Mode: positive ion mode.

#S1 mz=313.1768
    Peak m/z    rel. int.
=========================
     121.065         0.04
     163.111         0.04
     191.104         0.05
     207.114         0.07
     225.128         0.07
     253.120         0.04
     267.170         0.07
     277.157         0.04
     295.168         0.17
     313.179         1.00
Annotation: The ion is C20H25O3+. It comes off at 5.7 min.
Peak assignments: 121.065: C8H9O+; 163.111: C11H15O+; 191.104: C12H15O2+; 207.114: C16H15+; 225.128: C16H17O+ (C4H8O2 lost); 253.120: C17H17O2+ (C3H8O lost); 277.157: C20H21O+ (2 H2O lost); 295.168: C20H23O2+ (H2O lost); 313.179: C20H25O3+ (precursor)

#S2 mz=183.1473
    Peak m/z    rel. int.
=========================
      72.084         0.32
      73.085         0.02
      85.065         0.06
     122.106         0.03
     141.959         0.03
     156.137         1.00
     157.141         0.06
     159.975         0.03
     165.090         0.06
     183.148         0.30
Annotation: Likely formula C10H18N2O ([M+H]+, ion C10H19N2O+). It comes off at 5.3 min.
Possible structures (probability): N-(1-cyano-2-methylpropyl)-3-methylbutanamide, CC(C)CC(=O)NC(C#N)C(C)C as [M+H]+: 0.08; Valrocemide, CCCC(CCC)C(=O)NCC(N)=O as [M+H-H2O]+: 0.04; N-(1-cyano-2-methylpropyl)-2,2-dimethylpropanamide, CC(C)C(C#N)NC(=O)C(C)(C)C as [M+H]+: 0.04; other: 0.84
Peak assignments: 85.065: C5H9O+ (C5H10N2 lost); 156.137: C9H18NO+ (HCN lost); 183.148: C10H19N2O+ (precursor)

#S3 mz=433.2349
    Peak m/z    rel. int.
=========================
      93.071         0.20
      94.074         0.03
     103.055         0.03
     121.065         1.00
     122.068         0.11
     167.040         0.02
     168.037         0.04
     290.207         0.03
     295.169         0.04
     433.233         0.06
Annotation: Unknown. It comes off at 5.7 min.

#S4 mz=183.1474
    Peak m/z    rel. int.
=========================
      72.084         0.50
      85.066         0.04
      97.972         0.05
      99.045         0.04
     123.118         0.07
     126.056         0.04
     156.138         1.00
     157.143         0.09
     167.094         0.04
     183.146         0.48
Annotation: Likely formula C10H18N2O ([M+H]+, ion C10H19N2O+). It comes off at 5.4 min.
Possible structures (probability): N-(1-cyano-2-methylpropyl)-3-methylbutanamide, CC(C)CC(=O)NC(C#N)C(C)C as [M+H]+: 0.08; Valrocemide, CCCC(CCC)C(=O)NCC(N)=O as [M+H-H2O]+: 0.04; N-(1-cyano-2-methylpropyl)-2,2-dimethylpropanamide, CC(C)C(C#N)NC(=O)C(C)(C)C as [M+H]+: 0.04; other: 0.84
Peak assignments: 85.066: C5H9O+ (C5H10N2 lost); 123.118: C9H15+ (CH4N2O lost); 156.138: C9H18NO+ (HCN lost)

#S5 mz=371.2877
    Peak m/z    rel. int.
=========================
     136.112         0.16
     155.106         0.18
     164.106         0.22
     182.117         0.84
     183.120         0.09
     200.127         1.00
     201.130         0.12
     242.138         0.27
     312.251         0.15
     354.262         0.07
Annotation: The ion is C20H39N2O4+. Likely class: Fatty Acyls. It comes off at 5.9 min.
Peak assignments: 136.112: C9H14N+; 155.106: C9H15O2+; 164.106: C10H14NO+; 182.117: C10H16NO2+; 200.127: C10H18NO3+; 242.138: C12H20NO4+; 312.251: C18H34NO3+ (C2H5NO lost); 354.262: C20H36NO4+ (NH3 lost)

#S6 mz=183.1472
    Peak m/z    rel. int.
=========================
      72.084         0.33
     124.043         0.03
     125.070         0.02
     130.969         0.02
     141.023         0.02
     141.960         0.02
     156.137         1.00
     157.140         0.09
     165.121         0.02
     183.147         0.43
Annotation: Likely formula C10H18N2O ([M+H]+, ion C10H19N2O+). It comes off at 5.5 min.
Possible structures (probability): N-(1-cyano-2-methylpropyl)-3-methylbutanamide, CC(C)CC(=O)NC(C#N)C(C)C as [M+H]+: 0.08; Valrocemide, CCCC(CCC)C(=O)NCC(N)=O as [M+H-H2O]+: 0.04; N-(1-cyano-2-methylpropyl)-2,2-dimethylpropanamide, CC(C)C(C#N)NC(=O)C(C)(C)C as [M+H]+: 0.04; other: 0.84
Peak assignments: 156.137: C9H18NO+ (HCN lost); 183.147: C10H19N2O+ (precursor)

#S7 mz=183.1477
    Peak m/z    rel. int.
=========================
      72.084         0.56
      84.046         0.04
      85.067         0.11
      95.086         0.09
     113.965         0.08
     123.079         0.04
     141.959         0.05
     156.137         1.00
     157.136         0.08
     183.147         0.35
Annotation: Likely formula C10H18N2O ([M+H]+, ion C10H19N2O+). It comes off at 5.4 min.
Possible structures (probability): N-(1-cyano-2-methylpropyl)-3-methylbutanamide, CC(C)CC(=O)NC(C#N)C(C)C as [M+H]+: 0.08; Valrocemide, CCCC(CCC)C(=O)NCC(N)=O as [M+H-H2O]+: 0.04; N-(1-cyano-2-methylpropyl)-2,2-dimethylpropanamide, CC(C)C(C#N)NC(=O)C(C)(C)C as [M+H]+: 0.04; other: 0.84
Peak assignments: 95.086: C7H11+ (C3H8N2O lost); 123.079: C8H11O+ (C2H8N2 lost); 156.137: C9H18NO+ (HCN lost)

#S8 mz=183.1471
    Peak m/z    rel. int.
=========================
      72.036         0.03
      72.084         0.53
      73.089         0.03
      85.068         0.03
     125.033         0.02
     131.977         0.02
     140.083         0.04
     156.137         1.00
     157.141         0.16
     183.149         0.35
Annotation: Likely formula C10H18N2O ([M+H]+, ion C10H19N2O+). It comes off at 5.5 min.
Possible structures (probability): N-(1-cyano-2-methylpropyl)-3-methylbutanamide, CC(C)CC(=O)NC(C#N)C(C)C as [M+H]+: 0.08; Valrocemide, CCCC(CCC)C(=O)NCC(N)=O as [M+H-H2O]+: 0.04; N-(1-cyano-2-methylpropyl)-2,2-dimethylpropanamide, CC(C)C(C#N)NC(=O)C(C)(C)C as [M+H]+: 0.04; other: 0.84
Peak assignments: 156.137: C9H18NO+ (HCN lost); 183.149: C10H19N2O+ (precursor)

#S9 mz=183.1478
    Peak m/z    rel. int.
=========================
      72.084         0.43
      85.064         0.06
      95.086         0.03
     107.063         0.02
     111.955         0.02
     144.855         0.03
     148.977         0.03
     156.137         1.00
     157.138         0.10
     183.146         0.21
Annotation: Likely formula C10H18N2O ([M+H]+, ion C10H19N2O+). It comes off at 5.8 min.
Possible structures (probability): N-(1-cyano-2-methylpropyl)-3-methylbutanamide, CC(C)CC(=O)NC(C#N)C(C)C as [M+H]+: 0.08; Valrocemide, CCCC(CCC)C(=O)NCC(N)=O as [M+H-H2O]+: 0.04; N-(1-cyano-2-methylpropyl)-2,2-dimethylpropanamide, CC(C)C(C#N)NC(=O)C(C)(C)C as [M+H]+: 0.04; other: 0.84
Peak assignments: 85.064: C5H9O+ (C5H10N2 lost); 156.137: C9H18NO+ (HCN lost)

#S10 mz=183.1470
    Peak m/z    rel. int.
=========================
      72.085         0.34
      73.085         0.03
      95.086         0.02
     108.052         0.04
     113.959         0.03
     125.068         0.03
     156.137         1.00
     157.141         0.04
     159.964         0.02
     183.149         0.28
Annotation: Likely formula C10H18N2O ([M+H]+, ion C10H19N2O+). It comes off at 5.3 min.
Possible structures (probability): N-(1-cyano-2-methylpropyl)-3-methylbutanamide, CC(C)CC(=O)NC(C#N)C(C)C as [M+H]+: 0.08; Valrocemide, CCCC(CCC)C(=O)NCC(N)=O as [M+H-H2O]+: 0.04; N-(1-cyano-2-methylpropyl)-2,2-dimethylpropanamide, CC(C)C(C#N)NC(=O)C(C)(C)C as [M+H]+: 0.04; other: 0.84
Peak assignments: 156.137: C9H18NO+ (HCN lost); 183.149: C10H19N2O+ (precursor)

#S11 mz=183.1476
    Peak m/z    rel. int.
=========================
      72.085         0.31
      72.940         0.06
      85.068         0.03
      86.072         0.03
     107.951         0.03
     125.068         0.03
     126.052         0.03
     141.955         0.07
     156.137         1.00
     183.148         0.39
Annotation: Likely formula C10H18N2O ([M+H]+, ion C10H19N2O+). It comes off at 5.5 min.
Possible structures (probability): N-(1-cyano-2-methylpropyl)-3-methylbutanamide, CC(C)CC(=O)NC(C#N)C(C)C as [M+H]+: 0.08; Valrocemide, CCCC(CCC)C(=O)NCC(N)=O as [M+H-H2O]+: 0.04; N-(1-cyano-2-methylpropyl)-2,2-dimethylpropanamide, CC(C)C(C#N)NC(=O)C(C)(C)C as [M+H]+: 0.04; other: 0.84
Peak assignments: 156.137: C9H18NO+ (HCN lost); 183.148: C10H19N2O+ (precursor)

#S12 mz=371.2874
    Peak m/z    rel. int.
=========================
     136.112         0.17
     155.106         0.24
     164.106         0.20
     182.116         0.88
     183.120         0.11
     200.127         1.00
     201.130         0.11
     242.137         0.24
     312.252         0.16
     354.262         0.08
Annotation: The ion is C20H39N2O4+. Likely class: Fatty Acyls. It comes off at 5.8 min.
Peak assignments: 136.112: C9H14N+; 155.106: C9H15O2+; 164.106: C10H14NO+; 182.116: C10H16NO2+; 200.127: C10H18NO3+; 242.137: C12H20NO4+; 312.252: C18H34NO3+ (C2H5NO lost); 354.262: C20H36NO4+ (NH3 lost)

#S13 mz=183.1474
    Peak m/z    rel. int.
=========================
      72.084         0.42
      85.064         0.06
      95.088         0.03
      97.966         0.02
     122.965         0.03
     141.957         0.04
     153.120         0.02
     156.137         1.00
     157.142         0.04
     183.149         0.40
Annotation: Likely formula C10H18N2O ([M+H]+, ion C10H19N2O+). It comes off at 5.5 min.
Possible structures (probability): N-(1-cyano-2-methylpropyl)-3-methylbutanamide, CC(C)CC(=O)NC(C#N)C(C)C as [M+H]+: 0.08; Valrocemide, CCCC(CCC)C(=O)NCC(N)=O as [M+H-H2O]+: 0.04; N-(1-cyano-2-methylpropyl)-2,2-dimethylpropanamide, CC(C)C(C#N)NC(=O)C(C)(C)C as [M+H]+: 0.04; other: 0.84
Peak assignments: 85.064: C5H9O+ (C5H10N2 lost); 156.137: C9H18NO+ (HCN lost); 183.149: C10H19N2O+ (precursor)

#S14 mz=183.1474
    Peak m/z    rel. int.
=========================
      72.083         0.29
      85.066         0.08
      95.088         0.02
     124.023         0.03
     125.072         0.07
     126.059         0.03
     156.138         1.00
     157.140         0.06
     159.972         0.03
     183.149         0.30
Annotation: Likely formula C10H18N2O ([M+H]+, ion C10H19N2O+). It comes off at 5.4 min.
Possible structures (probability): N-(1-cyano-2-methylpropyl)-3-methylbutanamide, CC(C)CC(=O)NC(C#N)C(C)C as [M+H]+: 0.08; Valrocemide, CCCC(CCC)C(=O)NCC(N)=O as [M+H-H2O]+: 0.04; N-(1-cyano-2-methylpropyl)-2,2-dimethylpropanamide, CC(C)C(C#N)NC(=O)C(C)(C)C as [M+H]+: 0.04; other: 0.84
Peak assignments: 85.066: C5H9O+ (C5H10N2 lost); 125.072: C6H9N2O+ (C4H10 lost); 156.138: C9H18NO+ (HCN lost); 183.149: C10H19N2O+ (precursor)

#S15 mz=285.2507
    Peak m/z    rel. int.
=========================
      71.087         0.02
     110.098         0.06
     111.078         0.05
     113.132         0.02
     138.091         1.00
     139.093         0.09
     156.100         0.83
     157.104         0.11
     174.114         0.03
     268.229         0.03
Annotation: Likely formula C16H29NO2 ([M+NH4]+, ion C16H33N2O2+). It comes off at 5.7 min.
Possible structures for C16H29NO2 [M+NH4]+ (probability): CCCCCCCCOC(=O)CCCCCCC#N (in silico): 0.14; CCCCC(CC)COC(=O)CCCCCCC#N (in silico): 0.05; other: 0.81
Peak assignments: 110.098: C7H12N+; 111.078: C7H11O+; 138.091: C8H12NO+; 156.100: C8H14NO2+

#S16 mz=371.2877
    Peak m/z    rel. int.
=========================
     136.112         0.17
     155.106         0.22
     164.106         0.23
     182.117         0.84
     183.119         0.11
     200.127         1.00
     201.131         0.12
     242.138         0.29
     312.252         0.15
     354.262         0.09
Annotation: The ion is C20H39N2O4+. Likely class: Fatty Acyls. It comes off at 5.9 min.
Peak assignments: 136.112: C9H14N+; 155.106: C9H15O2+; 164.106: C10H14NO+; 182.117: C10H16NO2+; 200.127: C10H18NO3+; 242.138: C12H20NO4+; 312.252: C18H34NO3+ (C2H5NO lost); 354.262: C20H36NO4+ (NH3 lost)

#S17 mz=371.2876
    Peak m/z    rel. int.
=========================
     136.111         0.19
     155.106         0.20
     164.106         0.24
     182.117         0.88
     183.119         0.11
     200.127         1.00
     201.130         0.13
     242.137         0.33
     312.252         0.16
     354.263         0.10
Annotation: The ion is C20H39N2O4+. Likely class: Fatty Acyls. It comes off at 5.9 min.
Peak assignments: 136.111: C9H14N+; 155.106: C9H15O2+; 164.106: C10H14NO+; 182.117: C10H16NO2+; 200.127: C10H18NO3+; 242.137: C12H20NO4+; 312.252: C18H34NO3+ (C2H5NO lost); 354.263: C20H36NO4+ (NH3 lost)

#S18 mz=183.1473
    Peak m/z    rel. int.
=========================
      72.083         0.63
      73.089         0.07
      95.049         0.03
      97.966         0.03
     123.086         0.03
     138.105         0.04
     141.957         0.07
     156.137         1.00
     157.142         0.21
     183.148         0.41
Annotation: Likely formula C10H18N2O ([M+H]+, ion C10H19N2O+). It comes off at 5.4 min.
Possible structures (probability): N-(1-cyano-2-methylpropyl)-3-methylbutanamide, CC(C)CC(=O)NC(C#N)C(C)C as [M+H]+: 0.08; Valrocemide, CCCC(CCC)C(=O)NCC(N)=O as [M+H-H2O]+: 0.04; N-(1-cyano-2-methylpropyl)-2,2-dimethylpropanamide, CC(C)C(C#N)NC(=O)C(C)(C)C as [M+H]+: 0.04; other: 0.84
Peak assignments: 156.137: C9H18NO+ (HCN lost); 183.148: C10H19N2O+ (precursor)

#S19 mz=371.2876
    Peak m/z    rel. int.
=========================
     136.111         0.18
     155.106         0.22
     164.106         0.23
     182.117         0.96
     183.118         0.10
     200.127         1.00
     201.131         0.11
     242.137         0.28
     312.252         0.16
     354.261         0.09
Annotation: The ion is C20H39N2O4+. Likely class: Fatty Acyls. It comes off at 5.8 min.
Peak assignments: 136.111: C9H14N+; 155.106: C9H15O2+; 164.106: C10H14NO+; 182.117: C10H16NO2+; 200.127: C10H18NO3+; 242.137: C12H20NO4+; 312.252: C18H34NO3+ (C2H5NO lost); 354.261: C20H36NO4+ (NH3 lost)

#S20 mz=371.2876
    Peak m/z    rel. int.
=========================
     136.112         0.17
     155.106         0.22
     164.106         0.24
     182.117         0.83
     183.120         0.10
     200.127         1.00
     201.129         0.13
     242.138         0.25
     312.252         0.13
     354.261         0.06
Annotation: The ion is C20H39N2O4+. Likely class: Fatty Acyls. It comes off at 5.8 min.
Peak assignments: 136.112: C9H14N+; 155.106: C9H15O2+; 164.106: C10H14NO+; 182.117: C10H16NO2+; 200.127: C10H18NO3+; 242.138: C12H20NO4+; 312.252: C18H34NO3+ (C2H5NO lost); 354.261: C20H36NO4+ (NH3 lost)

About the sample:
Source given for the study: eudicotyledons
MS platform: Maxis II q-TOF
Preparation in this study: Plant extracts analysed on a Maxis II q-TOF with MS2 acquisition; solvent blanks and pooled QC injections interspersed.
Material: main branch
Data set: Various plant parts
Repository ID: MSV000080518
